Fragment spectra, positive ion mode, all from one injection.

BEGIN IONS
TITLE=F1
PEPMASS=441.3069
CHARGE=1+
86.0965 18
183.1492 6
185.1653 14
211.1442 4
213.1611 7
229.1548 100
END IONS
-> Ion C22H41N4O5+, likely [M+H]+ of C22H40N4O5; structure open. Retention 2.6 min.
Annotated peaks: m/z 229.1548 C11H21N2O3+; m/z 185.1653 C10H21N2O+; m/z 183.1492 C10H19N2O+; m/z 86.0965 C5H12N+

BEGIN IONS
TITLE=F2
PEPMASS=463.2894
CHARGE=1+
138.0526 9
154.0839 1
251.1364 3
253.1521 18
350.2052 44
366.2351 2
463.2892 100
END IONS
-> Ion C22H40N4NaO5+, likely [M+Na]+ of C22H40N4O5; structure open. Retention 2.6 min.
Annotated peaks: m/z 463.2892 C22H40N4NaO5+ (precursor); m/z 350.2052 C16H29N3NaO4+; m/z 253.1521 C11H22N2NaO3+; m/z 251.1364 C11H20N2NaO3+; m/z 138.0526 C5H9NNaO2+

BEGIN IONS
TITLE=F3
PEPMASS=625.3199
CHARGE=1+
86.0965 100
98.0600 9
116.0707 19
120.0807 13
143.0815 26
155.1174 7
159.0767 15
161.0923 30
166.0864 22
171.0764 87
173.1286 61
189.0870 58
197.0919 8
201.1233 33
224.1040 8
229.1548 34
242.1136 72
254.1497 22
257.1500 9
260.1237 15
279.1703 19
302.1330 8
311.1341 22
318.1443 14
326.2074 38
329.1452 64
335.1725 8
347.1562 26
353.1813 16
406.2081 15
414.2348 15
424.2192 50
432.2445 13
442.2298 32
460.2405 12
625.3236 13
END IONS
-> Ion C28H45N6O10+, likely [M+H]+ of C28H44N6O10; structure open. Retention 2.6 min.
Annotated peaks: m/z 625.3236 C28H45N6O10+ (precursor); m/z 460.2405 C19H34N5O8+; m/z 442.2298 C19H32N5O7+; m/z 432.2445 C18H34N5O7+; m/z 347.1562 C13H23N4O7+; m/z 326.2074 C16H28N3O4+; m/z 318.1443 C16H20N3O4+; m/z 311.1341 C12H23O9+; m/z 279.1703 C15H23N2O3+; m/z 260.1237 C10H18N3O5+; m/z 257.1500 C12H21N2O4+; m/z 254.1497 C12H20N3O3+; m/z 242.1136 C10H16N3O4+; m/z 229.1548 C11H21N2O3+; m/z 201.1233 C9H17N2O3+; m/z 197.0919 C9H13N2O3+; m/z 189.0870 C7H13N2O4+; m/z 173.1286 C8H17N2O2+; m/z 171.0764 C7H11N2O3+; m/z 166.0864 C9H12NO2+; m/z 161.0923 C6H13N2O3+; m/z 159.0767 C6H11N2O3+; m/z 155.1174 C8H15N2O+; m/z 143.0815 C6H11N2O2+; m/z 120.0807 C8H10N+; m/z 116.0707 C5H10NO2+; m/z 98.0600 C5H8NO+; m/z 86.0965 C5H12N+

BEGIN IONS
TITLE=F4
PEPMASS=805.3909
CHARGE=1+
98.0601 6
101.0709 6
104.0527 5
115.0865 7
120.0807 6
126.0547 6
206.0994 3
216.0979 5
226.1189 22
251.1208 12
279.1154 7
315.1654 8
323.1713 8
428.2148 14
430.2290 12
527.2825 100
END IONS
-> Ion C37H57N8O10S+, likely [M+H]+ of C37H56N8O10S; structure open. Retention 2.6 min.
Ranked candidates for C37H56N8O10S [M+H]+: CSCCC(N)C(=O)NC(Cc1ccccc1)C(=O)N1CCCC1C(=O)N1CCCC1C(=O)NC(CCC(N)=O)C(=O)NC(CO)C(=O)NC(C(=O)O)C(C)C (in silico) 0.19; something else 0.81
Annotated peaks: m/z 226.1189 C10H16N3O3+; m/z 216.0979 C8H14N3O4+; m/z 126.0547 C6H8NO2+; m/z 120.0807 C8H10N+; m/z 115.0865 C5H11N2O+; m/z 104.0527 C4H10NS+; m/z 101.0709 C4H9N2O+; m/z 98.0601 C5H8NO+

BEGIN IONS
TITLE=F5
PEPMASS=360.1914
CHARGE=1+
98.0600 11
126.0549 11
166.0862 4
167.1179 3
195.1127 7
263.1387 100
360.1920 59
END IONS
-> Ion formula C19H26N3O4+; adduct and structure open. Likely class: Polypeptides. Retention 2.6 min.
Annotated peaks: m/z 360.1920 C19H26N3O4+ (precursor); m/z 263.1387 C14H19N2O3+ loss of C5H7NO; m/z 195.1127 C10H15N2O2+; m/z 126.0549 C6H8NO2+; m/z 98.0600 C5H8NO+

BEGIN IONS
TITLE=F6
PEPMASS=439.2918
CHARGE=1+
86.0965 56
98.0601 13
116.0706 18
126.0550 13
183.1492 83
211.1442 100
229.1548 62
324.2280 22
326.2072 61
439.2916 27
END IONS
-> Ion C22H39N4O5+, likely [M+H]+ of C22H38N4O5; structure open. Likely class: Polypeptides. Retention 2.6 min.
Ranked candidates for C22H38N4O5 [M+H]+: CC(C)CC(N)C(=O)N1CCCC1C(=O)NC(CC(C)C)C(=O)N1CCCC1C(=O)O (in silico) 0.07; CCC(C)C(N)C(=O)N1CCCC1C(=O)NC(CC(C)C)C(=O)N1CCCC1C(=O)O (in silico) 0.04; CCC(C)C(NC(=O)C1CCCN1C(=O)C(N)CC(C)C)C(=O)N1CCCC1C(=O)O (in silico) 0.03; something else 0.86
Annotated peaks: m/z 439.2916 C22H39N4O5+ (precursor); m/z 326.2072 C16H28N3O4+; m/z 324.2280 C17H30N3O3+; m/z 229.1548 C11H21N2O3+; m/z 211.1442 C11H19N2O2+; m/z 183.1492 C10H19N2O+; m/z 126.0550 C6H8NO2+; m/z 116.0706 C5H10NO2+; m/z 98.0601 C5H8NO+; m/z 86.0965 C5H12N+

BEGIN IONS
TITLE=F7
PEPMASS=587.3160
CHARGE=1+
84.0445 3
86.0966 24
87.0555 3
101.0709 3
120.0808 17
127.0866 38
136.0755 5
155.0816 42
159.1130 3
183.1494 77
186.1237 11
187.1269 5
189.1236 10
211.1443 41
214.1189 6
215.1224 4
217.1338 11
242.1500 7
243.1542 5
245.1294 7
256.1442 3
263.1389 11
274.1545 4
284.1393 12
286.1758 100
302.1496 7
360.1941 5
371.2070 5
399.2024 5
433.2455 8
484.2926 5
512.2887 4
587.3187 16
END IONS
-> Ion C29H43N6O7+, likely [M+H]+ of C29H42N6O7; structure open. Likely class: Polypeptides. Retention 2.7 min.
Ranked candidates for C29H42N6O7 [M+H]+: CC(C)CC(NC(=O)C1CCCN1C(=O)C(Cc1ccccc1)NC(=O)C1CCCN1C(=O)CN)C(=O)NCC(=O)O (in silico) 0.13; CCC(C)C(NC(=O)C1CCCN1C(=O)C(Cc1ccccc1)NC(=O)C1CCCN1C(=O)CN)C(=O)NCC(=O)O (in silico) 0.06; something else 0.81
Annotated peaks: m/z 587.3187 C29H43N6O7+ (precursor); m/z 484.2926 C26H38N5O4+; m/z 433.2455 C22H33N4O5+; m/z 399.2024 C21H27N4O4+; m/z 302.1496 C16H20N3O3+; m/z 286.1758 C13H24N3O4+; m/z 284.1393 C16H18N3O2+; m/z 263.1389 C14H19N2O3+; m/z 245.1294 C14H17N2O2+; m/z 242.1500 C11H20N3O3+; m/z 217.1338 C13H17N2O+; m/z 214.1189 C9H16N3O3+; m/z 211.1443 C11H19N2O2+; m/z 189.1236 C8H17N2O3+; m/z 186.1237 C8H16N3O2+; m/z 183.1494 C10H19N2O+; m/z 155.0816 C7H11N2O2+; m/z 136.0755 C8H10NO+; m/z 127.0866 C6H11N2O+; m/z 120.0808 C8H10N+; m/z 86.0966 C5H12N+

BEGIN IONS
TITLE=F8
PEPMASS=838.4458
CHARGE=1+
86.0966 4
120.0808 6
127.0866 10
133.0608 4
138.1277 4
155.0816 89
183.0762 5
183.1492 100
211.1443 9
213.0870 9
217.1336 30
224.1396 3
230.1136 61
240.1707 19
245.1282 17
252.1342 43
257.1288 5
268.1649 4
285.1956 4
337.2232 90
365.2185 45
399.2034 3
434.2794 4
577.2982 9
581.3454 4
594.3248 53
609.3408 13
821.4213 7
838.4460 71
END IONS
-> Ion C41H60N9O10+, likely [M+H]+ of C41H59N9O10; structure open. Likely class: Peptidomimetics. Retention 2.7 min.
Ranked candidates for C41H59N9O10 [M+H]+: CCC(C)C(NC(=O)C1CCCN1C(=O)CNC(=O)C1CCCN1C(=O)C(Cc1ccccc1)NC(=O)C1CCCN1)C(=O)N1CCCC1C(=O)NC(CC(N)=O)C(=O)O 0.45; CC(C)CC(NC(=O)C1CCCN1C(=O)CNC(=O)C1CCCN1C(=O)C(Cc1ccccc1)NC(=O)C1CCCN1)C(=O)N1CCCC1C(=O)NC(CC(N)=O)C(=O)O (in silico) 0.04; something else 0.51
Annotated peaks: m/z 838.4460 C41H60N9O10+ (precursor); m/z 821.4213 C41H57N8O10+ loss of NH3; m/z 594.3248 C27H44N7O8+; m/z 577.2982 C27H41N6O8+; m/z 434.2794 C27H36N3O2+; m/z 365.2185 C18H29N4O4+; m/z 257.1288 C15H17N2O2+; m/z 252.1342 C12H18N3O3+; m/z 245.1282 C14H17N2O2+; m/z 240.1707 C12H22N3O2+; m/z 230.1136 C9H16N3O4+; m/z 217.1336 C13H17N2O+; m/z 213.0870 C9H13N2O4+; m/z 211.1443 C11H19N2O2+; m/z 183.1492 C10H19N2O+; m/z 183.0762 C8H11N2O3+; m/z 155.0816 C7H11N2O2+; m/z 138.1277 C9H16N+; m/z 133.0608 C4H9N2O3+; m/z 127.0866 C6H11N2O+; m/z 120.0808 C8H10N+; m/z 86.0966 C5H12N+

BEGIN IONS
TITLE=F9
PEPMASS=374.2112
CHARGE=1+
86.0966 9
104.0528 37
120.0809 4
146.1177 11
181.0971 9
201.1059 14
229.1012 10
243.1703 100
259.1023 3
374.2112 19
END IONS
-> Ion C17H32N3O4S+, likely [M+H]+ of C17H31N3O4S; structure open. Retention 2.7 min.
Ranked candidates for C17H31N3O4S [M+H]+: CCC(C)C(NC(=O)C1CCCN1C(=O)C(N)CCSC)C(=O)OC (in silico) 0.05; COC(=O)C(CC(C)C)NC(=O)C1CCCN1C(=O)C(N)CCSC (in silico) 0.05; something else 0.90
Annotated peaks: m/z 374.2112 C17H32N3O4S+ (precursor); m/z 243.1703 C12H23N2O3+; m/z 229.1012 C10H17N2O2S+; m/z 201.1059 C9H17N2OS+; m/z 181.0971 C9H13N2O2+; m/z 146.1177 C7H16NO2+; m/z 120.0809 C8H10N+; m/z 104.0528 C4H10NS+; m/z 86.0966 C5H12N+

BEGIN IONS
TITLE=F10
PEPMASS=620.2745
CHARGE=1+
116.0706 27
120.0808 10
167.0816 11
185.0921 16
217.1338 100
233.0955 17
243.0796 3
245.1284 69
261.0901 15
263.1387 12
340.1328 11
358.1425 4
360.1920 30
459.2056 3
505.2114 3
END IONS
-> Ion C29H42N5O8S+, likely [M+H]+ of C29H41N5O8S; structure open. Likely class: Polypeptides. Retention 2.7 min.
Ranked candidates for C29H41N5O8S [M+H]+: CSCCC(NC(=O)C(N)CCC(=O)O)C(=O)N1CCCC1C(=O)NC(Cc1ccccc1)C(=O)N1CCCC1C(=O)O (in silico) 0.23; something else 0.77
Annotated peaks: m/z 358.1425 C15H24N3O5S+; m/z 263.1387 C14H19N2O3+; m/z 261.0901 C10H17N2O4S+; m/z 245.1284 C14H17N2O2+; m/z 217.1338 C13H17N2O+; m/z 185.0921 C8H13N2O3+; m/z 167.0816 C8H11N2O2+; m/z 120.0808 C8H10N+; m/z 116.0706 C5H10NO2+

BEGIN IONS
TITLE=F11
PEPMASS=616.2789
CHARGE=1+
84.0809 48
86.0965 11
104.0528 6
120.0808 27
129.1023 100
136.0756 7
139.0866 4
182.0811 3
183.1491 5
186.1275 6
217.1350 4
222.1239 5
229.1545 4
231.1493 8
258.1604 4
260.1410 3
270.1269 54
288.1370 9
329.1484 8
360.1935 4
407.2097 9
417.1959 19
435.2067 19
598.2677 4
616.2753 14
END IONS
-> Ion C30H42N5O7S+, likely [M+H]+ of C30H41N5O7S; structure open. Retention 2.7 min.
Ranked candidates for C30H41N5O7S [M+H]+: CSCCC(NC=O)C(=O)NC(CCCCN)C(=O)NC(Cc1ccccc1)C(=O)NC(Cc1ccc(O)cc1)C(=O)O (in silico) 0.20; something else 0.80
Annotated peaks: m/z 616.2753 C30H42N5O7S+ (precursor); m/z 407.2097 C19H35O7S+; m/z 231.1493 C14H19N2O+; m/z 222.1239 C11H16N3O2+; m/z 186.1275 C13H16N+; m/z 183.1491 C10H19N2O+; m/z 136.0756 C8H10NO+; m/z 129.1023 C6H13N2O+; m/z 120.0808 C8H10N+; m/z 104.0528 C4H10NS+; m/z 86.0965 C5H12N+; m/z 84.0809 C5H10N+

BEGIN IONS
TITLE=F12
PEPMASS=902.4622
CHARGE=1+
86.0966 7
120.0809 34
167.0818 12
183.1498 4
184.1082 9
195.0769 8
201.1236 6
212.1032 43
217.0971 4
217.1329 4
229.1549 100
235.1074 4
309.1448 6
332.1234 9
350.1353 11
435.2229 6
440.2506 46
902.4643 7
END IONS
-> Ion formula C42H64N9O13+; adduct and structure open. Likely class: Peptidomimetics. Retention 2.7 min.
Annotated peaks: m/z 902.4643 C42H64N9O13+ (precursor); m/z 332.1234 C16H18N3O5+; m/z 309.1448 C15H21N2O5+; m/z 229.1549 C11H21N2O3+; m/z 217.0971 C12H13N2O2+; m/z 212.1032 C9H14N3O3+; m/z 201.1236 C9H17N2O3+; m/z 195.0769 C9H11N2O3+; m/z 184.1082 C8H14N3O2+; m/z 167.0818 C8H11N2O2+; m/z 120.0809 C8H10N+; m/z 86.0966 C5H12N+

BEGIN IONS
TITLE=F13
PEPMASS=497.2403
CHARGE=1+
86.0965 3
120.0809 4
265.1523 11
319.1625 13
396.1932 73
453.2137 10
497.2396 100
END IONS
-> No confident match or formula. Retention 2.7 min.

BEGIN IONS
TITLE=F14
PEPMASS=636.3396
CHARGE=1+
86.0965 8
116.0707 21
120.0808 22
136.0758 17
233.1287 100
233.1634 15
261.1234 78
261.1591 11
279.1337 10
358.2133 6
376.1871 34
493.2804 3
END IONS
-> Ion C34H46N5O7+, likely [M+H]+ of C34H45N5O7; structure open. Retention 2.8 min.
Ranked candidates for C34H45N5O7 [M+H]+: CC(C)CC(NC(=O)C(N)Cc1ccccc1)C(=O)N1CCCC1C(=O)NC(Cc1ccc(O)cc1)C(=O)N1CCCC1C(=O)O (in silico) 0.06; CCC(C)C(NC(=O)C(N)Cc1ccccc1)C(=O)N1CCCC1C(=O)NC(Cc1ccc(O)cc1)C(=O)N1CCCC1C(=O)O (in silico) 0.05; something else 0.89
Annotated peaks: m/z 376.1871 C19H26N3O5+; m/z 358.2133 C20H28N3O3+; m/z 279.1337 C14H19N2O4+; m/z 261.1591 C15H21N2O2+; m/z 261.1234 C14H17N2O3+; m/z 233.1634 C12H19N5+•; m/z 233.1287 C13H17N2O2+; m/z 136.0758 C8H10NO+; m/z 120.0808 C8H10N+; m/z 116.0707 C5H10NO2+; m/z 86.0965 C5H12N+

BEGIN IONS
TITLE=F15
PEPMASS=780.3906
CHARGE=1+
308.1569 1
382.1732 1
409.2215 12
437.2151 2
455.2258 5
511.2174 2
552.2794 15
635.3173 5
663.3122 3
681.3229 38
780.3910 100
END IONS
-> Ion C37H55N7NaO10+, likely [M+Na]+ of C37H55N7O10; structure open. Likely class: Carboxylic acids and derivatives. Retention 2.8 min.
Ranked candidates for C37H55N7O10 [M+Na]+: CC(NC(=O)C(N)C(C)C)C(=O)N1CCCC1C(=O)NC(Cc1ccccc1)C(=O)N1CCCC1C(=O)NC(CCC(=O)O)C(=O)NC(C(=O)O)C(C)C (in silico) 0.21; something else 0.79

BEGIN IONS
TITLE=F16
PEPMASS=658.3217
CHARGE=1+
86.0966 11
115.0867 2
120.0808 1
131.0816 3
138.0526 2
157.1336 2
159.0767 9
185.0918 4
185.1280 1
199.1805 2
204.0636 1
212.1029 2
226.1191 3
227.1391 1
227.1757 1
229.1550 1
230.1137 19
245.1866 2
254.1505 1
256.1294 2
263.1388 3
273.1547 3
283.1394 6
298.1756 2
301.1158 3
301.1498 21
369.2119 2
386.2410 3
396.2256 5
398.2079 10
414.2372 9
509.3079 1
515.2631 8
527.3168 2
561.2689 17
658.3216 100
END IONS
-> Ion C34H45N5NaO7+, likely [M+Na]+ of C34H45N5O7; structure open. This ion alone may not settle the call. Retention 2.8 min.
Annotated peaks: m/z 658.3216 C34H45N5NaO7+ (precursor); m/z 561.2689 C29H38N4NaO6+ loss of C5H7NO; m/z 515.2631 C28H36N4NaO4+; m/z 414.2372 C21H33N3NaO4+; m/z 369.2119 C15H30N4NaO5+; m/z 301.1158 C14H18N2NaO4+; m/z 298.1756 C14H24N3O4+; m/z 263.1388 C14H19N2O3+; m/z 256.1294 C11H18N3O4+; m/z 254.1505 C12H20N3O3+; m/z 245.1866 C12H25N2O3+; m/z 230.1137 C9H16N3O4+; m/z 229.1550 C11H21N2O3+; m/z 227.1757 C12H23N2O2+; m/z 227.1391 C11H19N2O3+; m/z 226.1191 C10H16N3O3+; m/z 212.1029 C9H14N3O3+; m/z 204.0636 C9H11NNaO3+; m/z 199.1805 C11H23N2O+; m/z 185.1280 C9H17N2O2+; m/z 185.0918 C8H13N2O3+; m/z 159.0767 C6H11N2O3+; m/z 157.1336 C8H17N2O+; m/z 138.0526 C5H9NNaO2+; m/z 131.0816 C5H11N2O2+; m/z 120.0808 C8H10N+; m/z 115.0867 C5H11N2O+; m/z 86.0966 C5H12N+

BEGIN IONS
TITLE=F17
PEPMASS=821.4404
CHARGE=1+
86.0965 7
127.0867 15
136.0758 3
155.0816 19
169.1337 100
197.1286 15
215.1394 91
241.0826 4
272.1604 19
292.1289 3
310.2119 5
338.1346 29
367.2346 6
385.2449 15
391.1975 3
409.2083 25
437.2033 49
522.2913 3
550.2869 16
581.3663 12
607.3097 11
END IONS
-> Ion C38H61N8O12+, likely [M+H]+ of C38H60N8O12; structure open. Retention 2.8 min.
Ranked candidates for C38H60N8O12 [M+H]+: CC(C)CC(NC(=O)C(NC(=O)C1CCCN1C(=O)C(CCC(=O)O)NC(=O)C1CCC(=O)N1)C(C)C)C(=O)NCC(=O)N1CCCC1C(=O)NC(C(=O)O)C(C)C (in silico) 0.20; something else 0.80
Annotated peaks: m/z 338.1346 C15H20N3O6+; m/z 310.2119 C16H28N3O3+; m/z 272.1604 C12H22N3O4+; m/z 215.1394 C10H19N2O3+; m/z 197.1286 C10H17N2O2+; m/z 169.1337 C9H17N2O+; m/z 155.0816 C7H11N2O2+; m/z 127.0867 C6H11N2O+; m/z 86.0965 C5H12N+

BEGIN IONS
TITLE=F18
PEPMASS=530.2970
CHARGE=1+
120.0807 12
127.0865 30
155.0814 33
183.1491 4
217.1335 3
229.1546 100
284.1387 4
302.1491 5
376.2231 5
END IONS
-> Ion C27H40N5O6+, likely [M+H]+ of C27H39N5O6; structure open. Likely class: Polypeptides. Retention 2.8 min.
Ranked candidates for C27H39N5O6 [M+H]+: CCC(C)C(NC(=O)C1CCCN1C(=O)C(Cc1ccccc1)NC(=O)C1CCCN1C(=O)CN)C(=O)O 0.49; CC(C)CC(NC(=O)C1CCCN1C(=O)C(Cc1ccccc1)NC(=O)C1CCCN1C(=O)CN)C(=O)O 0.21; something else 0.30
Annotated peaks: m/z 376.2231 C20H30N3O4+; m/z 302.1491 C16H20N3O3+; m/z 284.1387 C16H18N3O2+; m/z 229.1546 C11H21N2O3+; m/z 155.0814 C7H11N2O2+; m/z 127.0865 C6H11N2O+; m/z 120.0807 C8H10N+

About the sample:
Source: Bacillus subtilis
Acquired on: Q-Exactive
Genotype: wild type
Title: SystemWide MS course MZmine-GNPS tutorial Test Data
